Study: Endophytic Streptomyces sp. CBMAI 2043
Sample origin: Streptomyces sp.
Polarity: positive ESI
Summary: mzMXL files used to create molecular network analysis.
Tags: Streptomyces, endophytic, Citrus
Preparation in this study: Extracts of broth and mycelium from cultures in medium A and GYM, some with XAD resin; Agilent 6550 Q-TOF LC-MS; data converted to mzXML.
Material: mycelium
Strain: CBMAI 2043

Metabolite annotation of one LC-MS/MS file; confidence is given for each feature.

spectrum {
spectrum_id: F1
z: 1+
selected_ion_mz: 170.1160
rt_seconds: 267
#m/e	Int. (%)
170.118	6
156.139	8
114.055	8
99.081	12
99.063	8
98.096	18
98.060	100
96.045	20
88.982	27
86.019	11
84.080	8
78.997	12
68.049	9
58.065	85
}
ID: Ion formula C9H16NO2+; adduct and structure open.
Peak formulas, by exact mass: 58.065: C3H8N+; 68.049: C4H6N+; 84.080: C5H10N+ loss of C4H6O2; 96.045: C5H6NO+ loss of C4H10O; 98.060: C5H8NO+ loss of C4H8O; 98.096: C6H12N+ loss of C3H4O2; 99.081: C6H11O+ loss of C3H5NO; 114.055: C5H8NO2+ loss of C4H8; 170.118: precursor

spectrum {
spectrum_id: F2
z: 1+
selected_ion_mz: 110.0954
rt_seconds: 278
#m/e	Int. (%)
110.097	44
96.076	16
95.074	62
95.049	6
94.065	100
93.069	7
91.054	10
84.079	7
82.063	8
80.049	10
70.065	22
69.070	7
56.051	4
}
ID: Ion C7H12N+, likely [M+H]+ of C7H11N; structure open.
Candidates for C7H11N [M+H]+, with the chance of each: 13% 2,3,5-trimethyl-3H-pyrrole, CC1=CC(C)C(C)=N1; 87% not listed
Peak formulas, by exact mass: 69.070: C5H9+ loss of C2H3N; 70.065: C4H8N+ loss of C3H4; 80.049: C5H6N+ loss of C2H6; 93.069: C7H9+ loss of NH3; 94.065: C6H8N+ loss of CH4; 110.097: precursor

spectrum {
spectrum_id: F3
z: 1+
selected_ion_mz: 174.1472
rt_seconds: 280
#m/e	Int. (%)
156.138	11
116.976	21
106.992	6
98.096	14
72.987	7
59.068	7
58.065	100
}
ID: Ion C9H20NO2+, likely [M+H]+ of C9H19NO2; structure open.
Peak formulas, by exact mass: 58.065: C3H8N+; 98.096: C6H12N+ loss of C3H8O2; 156.138: C9H18NO+ loss of H2O

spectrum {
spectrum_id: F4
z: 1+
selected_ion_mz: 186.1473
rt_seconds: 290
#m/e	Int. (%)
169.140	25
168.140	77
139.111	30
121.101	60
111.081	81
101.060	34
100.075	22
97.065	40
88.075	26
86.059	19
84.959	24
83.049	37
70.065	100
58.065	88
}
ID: Ion formula C10H20NO2+; adduct and structure open.
Peak formulas, by exact mass: 58.065: C3H8N+; 70.065: C4H8N+; 83.049: C5H7O+; 86.059: C4H8NO+; 88.075: C4H10NO+ loss of C6H10O; 97.065: C6H9O+ loss of C4H11NO; 100.075: C5H10NO+ loss of C5H10O; 101.060: C5H9O2+ loss of C5H11N; 111.081: C7H11O+ loss of C3H9NO; 121.101: C9H13+ loss of CH7NO2; 139.111: C9H15O+ loss of CH5NO

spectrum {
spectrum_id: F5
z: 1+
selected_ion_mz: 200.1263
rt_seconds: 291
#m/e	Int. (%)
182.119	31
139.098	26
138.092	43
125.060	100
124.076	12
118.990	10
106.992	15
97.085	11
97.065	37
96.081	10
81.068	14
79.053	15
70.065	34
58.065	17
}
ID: Ion formula C10H18NO3+; adduct and structure open.
Candidates for C10H17NO3 [M+H]+, with the chance of each: 7% Tussilagine, COC(=O)C1C2CCCN2CC1(C)O; 4% Eprenetapopt, COCC1(CO)C(=O)C2CCN1CC2; 89% not listed
Peak formulas, by exact mass: 58.065: C3H8N+; 70.065: C4H8N+; 96.081: C6H10N+; 97.065: C6H9O+; 124.076: C7H10NO+ loss of C3H8O2; 125.060: C7H9O2+ loss of C3H9NO; 138.092: C8H12NO+ loss of C2H6O2

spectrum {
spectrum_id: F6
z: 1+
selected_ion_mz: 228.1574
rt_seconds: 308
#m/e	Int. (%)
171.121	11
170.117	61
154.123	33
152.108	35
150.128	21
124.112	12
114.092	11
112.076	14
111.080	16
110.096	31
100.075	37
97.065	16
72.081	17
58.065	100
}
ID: Ion C12H22NO3+, likely [M+H]+ of C12H21NO3; structure open.
Peak formulas, by exact mass: 58.065: C3H8N+; 72.081: C4H10N+; 97.065: C6H9O+; 100.075: C5H10NO+; 110.096: C7H12N+; 111.080: C7H11O+; 112.076: C6H10NO+; 114.092: C6H12NO+; 124.112: C8H14N+; 150.128: C10H16N+ loss of C2H6O3; 152.108: C9H14NO+ loss of C3H8O2; 154.123: C9H16NO+ loss of C3H6O2; 170.117: C9H16NO2+ loss of C3H6O

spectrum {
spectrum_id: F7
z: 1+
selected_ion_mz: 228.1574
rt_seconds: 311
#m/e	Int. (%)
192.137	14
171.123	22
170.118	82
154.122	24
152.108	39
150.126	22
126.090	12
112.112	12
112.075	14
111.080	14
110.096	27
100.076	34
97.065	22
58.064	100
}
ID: Ion C12H22NO3+, likely [M+H]+ of C12H21NO3; structure open.
Peak formulas, by exact mass: 58.064: C3H8N+; 97.065: C6H9O+; 100.076: C5H10NO+; 110.096: C7H12N+; 111.080: C7H11O+; 112.075: C6H10NO+; 112.112: C7H14N+; 152.108: C9H14NO+ loss of C3H8O2; 154.122: C9H16NO+ loss of C3H6O2; 170.118: C9H16NO2+ loss of C3H6O

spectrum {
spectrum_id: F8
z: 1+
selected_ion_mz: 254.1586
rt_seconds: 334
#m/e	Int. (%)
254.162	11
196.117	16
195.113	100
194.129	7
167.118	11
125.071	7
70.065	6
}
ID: Ion C11H20N5O2+, likely [M+H]+ of C11H19N5O2; structure open. Likely class: Carboxylic acids and derivatives.
Candidates for C11H19N5O2 [M+H]+, with the chance of each: 51% Verpacamide A, NC(N)=NCCCC1NC(=O)C2CCCN2C1=O; 49% not listed
Peak formulas, by exact mass: 70.065: C4H8N+; 125.071: C6H9N2O+; 167.118: C9H15N2O+ loss of C2H5N3O; 194.129: C10H16N3O+ loss of CH4N2O; 195.113: C10H15N2O2+ loss of CH5N3; 254.162: precursor

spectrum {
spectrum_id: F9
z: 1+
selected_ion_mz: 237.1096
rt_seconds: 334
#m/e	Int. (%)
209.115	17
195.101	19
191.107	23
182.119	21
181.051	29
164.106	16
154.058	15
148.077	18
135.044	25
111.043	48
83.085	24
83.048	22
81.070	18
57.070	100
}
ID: Ion formula C13H17O4+; adduct and structure open.
Peak formulas, by exact mass: 57.070: C4H9+; 81.070: C6H9+; 83.048: C5H7O+; 83.085: C6H11+; 135.044: C8H7O2+; 191.107: C12H15O2+ loss of CH2O2; 195.101: C11H15O3+ loss of C2H2O

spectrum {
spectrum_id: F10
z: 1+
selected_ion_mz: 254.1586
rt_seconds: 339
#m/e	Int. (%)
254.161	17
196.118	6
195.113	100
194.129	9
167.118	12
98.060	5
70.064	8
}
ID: Ion C11H20N5O2+, likely [M+H]+ of C11H19N5O2; structure open. Likely class: Carboxylic acids and derivatives.
Candidates for C11H19N5O2 [M+H]+, with the chance of each: 51% Verpacamide A, NC(N)=NCCCC1NC(=O)C2CCCN2C1=O; 49% not listed
Peak formulas, by exact mass: 70.064: C4H8N+; 98.060: C5H8NO+; 167.118: C9H15N2O+ loss of C2H5N3O; 194.129: C10H16N3O+ loss of CH4N2O; 195.113: C10H15N2O2+ loss of CH5N3; 254.161: precursor

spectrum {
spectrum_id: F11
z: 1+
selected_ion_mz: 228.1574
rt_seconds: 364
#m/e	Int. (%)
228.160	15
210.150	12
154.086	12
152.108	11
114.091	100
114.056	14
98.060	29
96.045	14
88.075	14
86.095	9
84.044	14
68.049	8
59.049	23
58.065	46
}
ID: Ion C12H22NO3+, likely [M+H]+ of C12H21NO3; structure open.
Peak formulas, by exact mass: 58.065: C3H8N+; 59.049: C3H7O+; 68.049: C4H6N+; 84.044: C4H6NO+; 88.075: C4H10NO+; 96.045: C5H6NO+; 98.060: C5H8NO+; 114.091: C6H12NO+; 152.108: C9H14NO+ loss of C3H8O2; 154.086: C8H12NO2+ loss of C4H10O; 228.160: precursor

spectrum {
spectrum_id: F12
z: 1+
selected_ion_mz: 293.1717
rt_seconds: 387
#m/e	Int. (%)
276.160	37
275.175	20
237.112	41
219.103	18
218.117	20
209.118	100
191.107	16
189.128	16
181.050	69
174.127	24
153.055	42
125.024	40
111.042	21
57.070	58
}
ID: Ion formula C17H25O4+; adduct and structure open.
Peak formulas, by exact mass: 57.070: C4H9+; 125.024: C6H5O3+; 153.055: C8H9O3+; 181.050: C9H9O4+; 189.128: C13H17O+; 191.107: C12H15O2+; 209.118: C12H17O3+ loss of C5H8O; 237.112: C13H17O4+ loss of C4H8

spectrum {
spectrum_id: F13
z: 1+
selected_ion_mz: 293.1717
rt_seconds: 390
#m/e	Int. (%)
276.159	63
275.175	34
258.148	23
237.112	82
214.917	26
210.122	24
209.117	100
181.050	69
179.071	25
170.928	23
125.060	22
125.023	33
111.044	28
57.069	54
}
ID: Ion formula C17H25O4+; adduct and structure open.
Peak formulas, by exact mass: 57.069: C4H9+; 111.044: C6H7O2+; 125.023: C6H5O3+; 125.060: C7H9O2+; 181.050: C9H9O4+; 209.117: C12H17O3+ loss of C5H8O; 237.112: C13H17O4+ loss of C4H8

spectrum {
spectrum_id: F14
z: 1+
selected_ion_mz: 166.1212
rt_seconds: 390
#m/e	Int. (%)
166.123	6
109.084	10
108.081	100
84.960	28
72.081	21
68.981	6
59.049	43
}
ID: Ion formula C10H16NO+; adduct and structure open.
Peak formulas, by exact mass: 59.049: C3H7O+; 72.081: C4H10N+ loss of C6H6O; 108.081: C7H10N+ loss of C3H6O; 166.123: precursor

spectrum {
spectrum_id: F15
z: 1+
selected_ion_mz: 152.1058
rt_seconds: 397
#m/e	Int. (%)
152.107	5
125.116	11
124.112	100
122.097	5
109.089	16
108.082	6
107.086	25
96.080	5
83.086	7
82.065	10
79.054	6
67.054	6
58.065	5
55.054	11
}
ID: Ion C9H14NO+, likely [M+H]+ of C9H13NO; structure open.
Peak formulas, by exact mass: 55.054: C4H7+ loss of C5H7NO; 58.065: C3H8N+ loss of C6H6O; 67.054: C5H7+ loss of C4H7NO; 79.054: C6H7+ loss of C3H7NO; 82.065: C5H8N+ loss of C4H6O; 83.086: C6H11+ loss of C3H3NO; 96.080: C6H10N+ loss of C3H4O; 107.086: C8H11+ loss of CH3NO; 122.097: C8H12N+ loss of CH2O; 124.112: C8H14N+ loss of CO; 152.107: precursor

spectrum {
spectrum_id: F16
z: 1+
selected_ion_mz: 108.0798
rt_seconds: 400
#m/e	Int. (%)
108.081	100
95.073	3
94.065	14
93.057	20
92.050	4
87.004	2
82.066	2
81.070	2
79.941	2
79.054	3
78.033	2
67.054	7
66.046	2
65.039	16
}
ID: Ion formula C7H10N+; adduct and structure open. Likely class: Pyridines and derivatives.
Peak formulas, by exact mass: 65.039: C5H5+ loss of C2H5N; 67.054: C5H7+ loss of C2H3N; 78.033: C5H4N+ loss of C2H6; 79.054: C6H7+ loss of CH3N; 81.070: C6H9+ loss of HCN; 82.066: C5H8N+ loss of C2H2; 92.050: C6H6N+ loss of CH4; 93.057: C6H7N+•; 94.065: C6H8N+ loss of CH2; 108.081: precursor

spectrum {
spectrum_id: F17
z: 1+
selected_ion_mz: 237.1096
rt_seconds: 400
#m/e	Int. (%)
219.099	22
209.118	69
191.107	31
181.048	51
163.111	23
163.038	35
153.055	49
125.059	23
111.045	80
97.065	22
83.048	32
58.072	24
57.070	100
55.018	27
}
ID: Ion formula C13H17O4+; adduct and structure open.
Peak formulas, by exact mass: 55.018: C3H3O+; 57.070: C4H9+; 83.048: C5H7O+; 97.065: C6H9O+; 111.045: C6H7O2+; 125.059: C7H9O2+; 153.055: C8H9O3+ loss of C5H8O; 163.038: C9H7O3+ loss of C4H10O; 191.107: C12H15O2+ loss of CH2O2; 209.118: C12H17O3+ loss of CO

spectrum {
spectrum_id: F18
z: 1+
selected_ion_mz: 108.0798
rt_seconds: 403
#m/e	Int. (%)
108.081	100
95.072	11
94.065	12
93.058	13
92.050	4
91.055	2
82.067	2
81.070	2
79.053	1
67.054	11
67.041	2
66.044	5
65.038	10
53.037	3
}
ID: Ion formula C7H10N+; adduct and structure open. Likely class: Pyridines and derivatives.
Peak formulas, by exact mass: 65.038: C5H5+ loss of C2H5N; 67.054: C5H7+ loss of C2H3N; 79.053: C6H7+ loss of CH3N; 81.070: C6H9+ loss of HCN; 91.055: C7H7+ loss of NH3; 92.050: C6H6N+ loss of CH4; 93.058: C6H7N+•; 94.065: C6H8N+ loss of CH2; 108.081: precursor

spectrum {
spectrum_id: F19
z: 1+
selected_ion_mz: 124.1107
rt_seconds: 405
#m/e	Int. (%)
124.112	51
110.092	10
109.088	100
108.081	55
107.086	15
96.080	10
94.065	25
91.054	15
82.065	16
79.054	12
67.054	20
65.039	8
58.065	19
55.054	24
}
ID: Ion C8H14N+, likely [M+H]+ of C8H13N; structure open.
Candidates for C8H13N [M+H]+, with the chance of each: 35% 2,4,6-trimethyl-3,4-dihydropyridine, CC1=CC(C)CC(C)=N1; 16% 2,5,6-trimethyl-3,4-dihydropyridine, CC1=NC(C)=C(C)CC1; 7% 2,2,3-trimethyl-5-methylidene-1H-pyrrole, C=C1C=C(C)C(C)(C)N1; 42% not listed
Peak formulas, by exact mass: 55.054: C4H7+ loss of C4H7N; 58.065: C3H8N+ loss of C5H6; 65.039: C5H5+ loss of C3H9N; 67.054: C5H7+ loss of C3H7N; 79.054: C6H7+ loss of C2H7N; 82.065: C5H8N+ loss of C3H6; 94.065: C6H8N+ loss of C2H6; 96.080: C6H10N+ loss of C2H4; 107.086: C8H11+ loss of NH3; 108.081: C7H10N+ loss of CH4; 124.112: precursor

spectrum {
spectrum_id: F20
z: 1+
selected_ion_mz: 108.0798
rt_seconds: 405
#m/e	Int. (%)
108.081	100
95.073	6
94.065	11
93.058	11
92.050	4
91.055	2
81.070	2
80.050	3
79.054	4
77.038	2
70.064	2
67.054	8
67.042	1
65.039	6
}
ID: Ion formula C7H10N+; adduct and structure open. Likely class: Pyridines and derivatives.
Peak formulas, by exact mass: 65.039: C5H5+ loss of C2H5N; 67.054: C5H7+ loss of C2H3N; 70.064: C4H8N+ loss of C3H2; 77.038: C6H5+ loss of CH5N; 79.054: C6H7+ loss of CH3N; 80.050: C5H6N+ loss of C2H4; 81.070: C6H9+ loss of HCN; 91.055: C7H7+ loss of NH3; 92.050: C6H6N+ loss of CH4; 93.058: C6H7N+•; 94.065: C6H8N+ loss of CH2; 108.081: precursor

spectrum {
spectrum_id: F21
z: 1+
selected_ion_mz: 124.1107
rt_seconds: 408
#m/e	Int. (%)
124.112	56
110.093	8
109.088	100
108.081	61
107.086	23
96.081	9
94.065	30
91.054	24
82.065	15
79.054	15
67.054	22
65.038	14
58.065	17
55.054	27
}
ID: Ion C8H14N+, likely [M+H]+ of C8H13N; structure open.
Candidates for C8H13N [M+H]+, with the chance of each: 35% 2,4,6-trimethyl-3,4-dihydropyridine, CC1=CC(C)CC(C)=N1; 16% 2,5,6-trimethyl-3,4-dihydropyridine, CC1=NC(C)=C(C)CC1; 7% 2,2,3-trimethyl-5-methylidene-1H-pyrrole, C=C1C=C(C)C(C)(C)N1; 42% not listed
Peak formulas, by exact mass: 55.054: C4H7+ loss of C4H7N; 58.065: C3H8N+ loss of C5H6; 65.038: C5H5+ loss of C3H9N; 67.054: C5H7+ loss of C3H7N; 79.054: C6H7+ loss of C2H7N; 82.065: C5H8N+ loss of C3H6; 94.065: C6H8N+ loss of C2H6; 96.081: C6H10N+ loss of C2H4; 107.086: C8H11+ loss of NH3; 108.081: C7H10N+ loss of CH4; 124.112: precursor

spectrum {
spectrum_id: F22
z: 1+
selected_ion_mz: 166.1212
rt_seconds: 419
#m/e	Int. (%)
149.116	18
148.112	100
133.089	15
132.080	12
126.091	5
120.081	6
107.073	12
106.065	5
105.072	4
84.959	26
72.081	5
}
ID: Ion formula C10H16NO+; adduct and structure open. Likely class: Benzene and substituted derivatives.
Peak formulas, by exact mass: 72.081: C4H10N+ loss of C6H6O; 106.065: C7H8N+ loss of C3H8O; 107.073: C7H9N+•; 120.081: C8H10N+ loss of C2H6O; 126.091: C7H12NO+ loss of C3H4; 132.080: C9H10N+ loss of CH6O; 133.089: C9H11N+•; 148.112: C10H14N+ loss of H2O

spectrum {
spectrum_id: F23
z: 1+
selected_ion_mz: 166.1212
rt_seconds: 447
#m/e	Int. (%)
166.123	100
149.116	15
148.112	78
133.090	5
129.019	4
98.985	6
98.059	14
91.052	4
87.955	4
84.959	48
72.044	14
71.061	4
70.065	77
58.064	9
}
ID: Ion formula C10H16NO+; adduct and structure open.
Peak formulas, by exact mass: 58.064: C3H8N+; 70.065: C4H8N+ loss of C6H8O; 72.044: C3H6NO+ loss of C7H10; 148.112: C10H14N+ loss of H2O; 166.123: precursor

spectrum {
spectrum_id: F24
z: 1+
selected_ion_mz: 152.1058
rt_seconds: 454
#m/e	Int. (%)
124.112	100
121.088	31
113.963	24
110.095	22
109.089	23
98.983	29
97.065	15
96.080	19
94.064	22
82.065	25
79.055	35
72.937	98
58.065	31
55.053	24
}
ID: Ion formula C9H14NO+; adduct and structure open.
Peak formulas, by exact mass: 58.065: C3H8N+ loss of C6H6O; 79.055: C6H7+ loss of C3H7NO; 82.065: C5H8N+ loss of C4H6O; 94.064: C6H8N+ loss of C3H6O; 96.080: C6H10N+ loss of C3H4O; 97.065: C6H9O+ loss of C3H5N; 121.088: C8H11N+•; 124.112: C8H14N+ loss of CO

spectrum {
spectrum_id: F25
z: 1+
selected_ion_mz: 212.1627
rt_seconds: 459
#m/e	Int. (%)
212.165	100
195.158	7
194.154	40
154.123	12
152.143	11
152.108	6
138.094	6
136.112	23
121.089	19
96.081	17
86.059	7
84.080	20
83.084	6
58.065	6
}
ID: Ion formula C12H22NO2+; adduct and structure open.
Peak formulas, by exact mass: 58.065: C3H8N+; 84.080: C5H10N+; 86.059: C4H8NO+; 96.081: C6H10N+; 121.089: C8H11N+•; 136.112: C9H14N+ loss of C3H8O2; 152.108: C9H14NO+ loss of C3H8O; 152.143: C10H18N+ loss of C2H4O2; 154.123: C9H16NO+ loss of C3H6O; 194.154: C12H20NO+ loss of H2O; 212.165: precursor

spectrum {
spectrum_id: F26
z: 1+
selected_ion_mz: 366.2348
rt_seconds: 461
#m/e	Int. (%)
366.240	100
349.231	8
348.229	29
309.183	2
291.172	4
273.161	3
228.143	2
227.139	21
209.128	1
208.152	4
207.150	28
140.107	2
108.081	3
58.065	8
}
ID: Ion C19H32N3O4+, likely [M+H]+ of C19H31N3O4; structure open.
Peak formulas, by exact mass: 58.065: C3H8N+; 108.081: C7H10N+; 140.107: C8H14NO+; 207.150: C12H19N2O+; 209.128: C11H17N2O2+; 227.139: C11H19N2O3+; 273.161: C16H21N2O2+ loss of C3H11NO2; 291.172: C16H23N2O3+ loss of C3H9NO; 348.229: C19H30N3O3+ loss of H2O; 366.240: precursor

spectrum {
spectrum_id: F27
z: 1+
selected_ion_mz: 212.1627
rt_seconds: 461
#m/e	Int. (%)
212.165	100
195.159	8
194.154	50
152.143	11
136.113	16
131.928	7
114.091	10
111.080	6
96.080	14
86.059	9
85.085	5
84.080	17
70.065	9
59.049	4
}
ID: Ion formula C12H22NO2+; adduct and structure open.
Peak formulas, by exact mass: 59.049: C3H7O+; 70.065: C4H8N+; 84.080: C5H10N+; 86.059: C4H8NO+; 96.080: C6H10N+; 111.080: C7H11O+; 114.091: C6H12NO+ loss of C6H10O; 136.113: C9H14N+ loss of C3H8O2; 152.143: C10H18N+ loss of C2H4O2; 194.154: C12H20NO+ loss of H2O; 212.165: precursor

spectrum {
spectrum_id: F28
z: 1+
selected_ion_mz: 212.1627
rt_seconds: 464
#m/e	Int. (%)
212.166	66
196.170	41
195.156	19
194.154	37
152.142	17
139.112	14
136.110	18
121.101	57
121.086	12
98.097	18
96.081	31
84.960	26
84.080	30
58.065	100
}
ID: Ion formula C12H22NO2+; adduct and structure open.
Peak formulas, by exact mass: 58.065: C3H8N+; 84.080: C5H10N+; 96.081: C6H10N+; 98.097: C6H12N+; 121.101: C9H13+ loss of C3H9NO2; 139.112: C9H15O+ loss of C3H7NO; 194.154: C12H20NO+ loss of H2O; 212.166: precursor

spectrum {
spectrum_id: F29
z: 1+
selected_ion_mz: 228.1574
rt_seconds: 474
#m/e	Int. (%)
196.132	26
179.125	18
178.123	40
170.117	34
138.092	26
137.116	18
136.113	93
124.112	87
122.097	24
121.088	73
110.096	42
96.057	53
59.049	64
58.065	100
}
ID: Ion formula C12H22NO3+; adduct and structure open.
Peak formulas, by exact mass: 58.065: C3H8N+; 59.049: C3H7O+; 110.096: C7H12N+; 122.097: C8H12N+; 124.112: C8H14N+; 136.113: C9H14N+ loss of C3H8O3; 138.092: C8H12NO+ loss of C4H10O2; 170.117: C9H16NO2+ loss of C3H6O; 178.123: C11H16NO+ loss of CH6O2

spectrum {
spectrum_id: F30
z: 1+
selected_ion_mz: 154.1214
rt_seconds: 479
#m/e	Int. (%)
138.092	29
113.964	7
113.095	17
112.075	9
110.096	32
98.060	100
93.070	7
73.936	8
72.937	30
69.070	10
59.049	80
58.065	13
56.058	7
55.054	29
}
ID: Ion C9H16NO+, likely [M+H]+ of C9H15NO; structure open.
Peak formulas, by exact mass: 55.054: C4H7+ loss of C5H9NO; 58.065: C3H8N+ loss of C6H8O; 59.049: C3H7O+ loss of C6H9N; 69.070: C5H9+ loss of C4H7NO; 93.070: C7H9+ loss of C2H7NO; 98.060: C5H8NO+ loss of C4H8; 110.096: C7H12N+ loss of C2H4O; 112.075: C6H10NO+ loss of C3H6; 113.095: C7H13O+ loss of C2H3N; 138.092: C8H12NO+ loss of CH4

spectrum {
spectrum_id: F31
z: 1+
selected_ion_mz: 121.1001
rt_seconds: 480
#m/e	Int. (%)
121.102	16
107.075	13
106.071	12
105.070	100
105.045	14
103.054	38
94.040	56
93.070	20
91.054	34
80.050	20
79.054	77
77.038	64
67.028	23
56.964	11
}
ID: Ion formula C9H13+; adduct and structure open.
Peak formulas, by exact mass: 77.038: C6H5+ loss of C3H8; 79.054: C6H7+ loss of C3H6; 91.054: C7H7+ loss of C2H6; 93.070: C7H9+ loss of C2H4; 105.070: C8H9+ loss of CH4; 121.102: precursor

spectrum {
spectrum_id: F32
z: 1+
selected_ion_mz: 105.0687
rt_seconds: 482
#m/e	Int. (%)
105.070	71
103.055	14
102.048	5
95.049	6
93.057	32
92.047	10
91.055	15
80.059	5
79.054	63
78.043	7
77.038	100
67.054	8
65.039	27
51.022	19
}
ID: Ion formula C8H9+; adduct and structure open.
Peak formulas, by exact mass: 51.022: C4H3+ loss of C4H6; 65.039: C5H5+ loss of C3H4; 67.054: C5H7+ loss of C3H2; 77.038: C6H5+ loss of C2H4; 79.054: C6H7+ loss of C2H2; 91.055: C7H7+ loss of CH2; 105.070: precursor

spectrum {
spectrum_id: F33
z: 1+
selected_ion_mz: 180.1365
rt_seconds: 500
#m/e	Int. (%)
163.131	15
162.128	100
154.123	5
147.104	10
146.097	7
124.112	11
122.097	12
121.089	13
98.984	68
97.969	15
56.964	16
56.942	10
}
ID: Ion formula C11H18NO+; adduct and structure open.
Peak formulas, by exact mass: 121.089: C8H11N+•; 122.097: C8H12N+ loss of C3H6O; 124.112: C8H14N+ loss of C3H4O; 146.097: C10H12N+ loss of CH6O; 154.123: C9H16NO+ loss of C2H2; 162.128: C11H16N+ loss of H2O
